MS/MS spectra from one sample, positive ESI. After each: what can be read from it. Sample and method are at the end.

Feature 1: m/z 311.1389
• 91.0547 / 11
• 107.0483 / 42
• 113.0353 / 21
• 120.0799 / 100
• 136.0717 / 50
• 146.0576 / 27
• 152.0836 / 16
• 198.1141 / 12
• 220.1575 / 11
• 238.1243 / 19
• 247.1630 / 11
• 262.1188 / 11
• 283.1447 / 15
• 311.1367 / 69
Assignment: C18H19N2O3+; most likely C18H18N2O3 as [M+H]+. No structure assigned. It comes off at 2.6 min.
Possible structures for C18H18N2O3 [M+H]+ (probability): 19% cyclo(L-Tyr-Phe), O=C1NC(Cc2ccc(O)cc2)C(=O)NC1Cc1ccccc1; 81% none of these
Annotated peaks: m/z 91.0547 C7H7+; m/z 107.0483 C7H7O+; m/z 113.0353 C4H5N2O2+; m/z 152.0836 C9H12O2+•; m/z 198.1141 C13H14N2+•; m/z 283.1447 C17H19N2O2+; m/z 311.1367 precursor

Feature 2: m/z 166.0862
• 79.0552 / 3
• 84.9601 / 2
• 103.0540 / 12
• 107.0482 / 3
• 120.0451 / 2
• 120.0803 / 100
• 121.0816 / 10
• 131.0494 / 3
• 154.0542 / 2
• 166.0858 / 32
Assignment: [M+H]+ of Phenylalanine (C9H11NO2); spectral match. NC(Cc1ccccc1)C(=O)O. It comes off at 0.6 min.
Annotated peaks: m/z 79.0552 C6H7+; m/z 103.0540 C8H7+; m/z 107.0482 C7H7O+; m/z 131.0494 C9H7O+; m/z 166.0858 precursor

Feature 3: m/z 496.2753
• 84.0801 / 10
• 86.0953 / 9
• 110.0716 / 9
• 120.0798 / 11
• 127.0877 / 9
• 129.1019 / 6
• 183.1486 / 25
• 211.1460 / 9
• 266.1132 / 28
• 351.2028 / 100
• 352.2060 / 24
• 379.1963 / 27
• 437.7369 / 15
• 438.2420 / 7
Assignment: C23H38N5O7+; most likely C23H37N5O7 as [M+H]+. No structure assigned. It comes off at 2.6 min.
Possible structures for C23H37N5O7 [M+H]+ (probability): 15% CCC(C)C(NC(=O)C1CCCN1C(=O)CNC(=O)C1CCC(=O)N1)C(=O)NC(C(=O)O)C(C)C (in silico); 4% CC(C)CC(NC(=O)C1CCCN1C(=O)CNC(=O)C1CCC(=O)N1)C(=O)NC(C(=O)O)C(C)C (in silico); 81% none of these
Annotated peaks: m/z 84.0801 C5H10N+; m/z 86.0953 C5H12N+; m/z 110.0716 C5H8N3+; m/z 129.1019 C6H13N2O+; m/z 183.1486 C10H19N2O+; m/z 211.1460 C16H19+; m/z 266.1132 C12H16N3O4+; m/z 351.2028 C17H27N4O4+; m/z 379.1963 C18H27N4O5+

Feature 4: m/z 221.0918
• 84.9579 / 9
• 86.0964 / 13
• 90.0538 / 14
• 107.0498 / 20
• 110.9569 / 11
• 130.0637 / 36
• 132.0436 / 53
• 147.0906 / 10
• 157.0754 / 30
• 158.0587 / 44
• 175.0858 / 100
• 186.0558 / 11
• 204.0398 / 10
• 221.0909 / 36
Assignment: C11H13N2O3+; most likely C11H12N2O3 as [M+H]+. No structure assigned. It comes off at 0.5 min.
Possible structures for C11H12N2O3 [M+H]+ (probability): 52% Oxindolylalanine, NC(CC1C(=O)Nc2ccccc21)C(=O)O; 4% 2-(3-amino-2-oxo-3,4-dihydro-1H-quinolin-4-yl)acetic acid, NC1C(=O)Nc2ccccc2C1CC(=O)O; 44% none of these
Annotated peaks: m/z 90.0538 C3H8NO2+; m/z 107.0498 C7H7O+; m/z 130.0637 C9H8N+; m/z 132.0436 C8H6NO+; m/z 147.0906 C9H11N2+; m/z 157.0754 C10H9N2+; m/z 158.0587 C10H8NO+; m/z 175.0858 C10H11N2O+; m/z 186.0558 C11H8NO2+; m/z 221.0909 precursor

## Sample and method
Species named by the depositors: Homo sapiens
Mass spectrometer: maXis
Study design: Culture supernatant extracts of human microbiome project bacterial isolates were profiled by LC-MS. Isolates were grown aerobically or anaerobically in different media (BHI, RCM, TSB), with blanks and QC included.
Extract: SPE, 100% methanol elution
Medium: reinforced clostridial medium
Strain: Lactobacillus gasseri EX336960VC06
Material: culture supernatant
Setting: anaerobic
Method: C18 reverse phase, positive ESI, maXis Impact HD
Data set: HMP cultures full set
MassIVE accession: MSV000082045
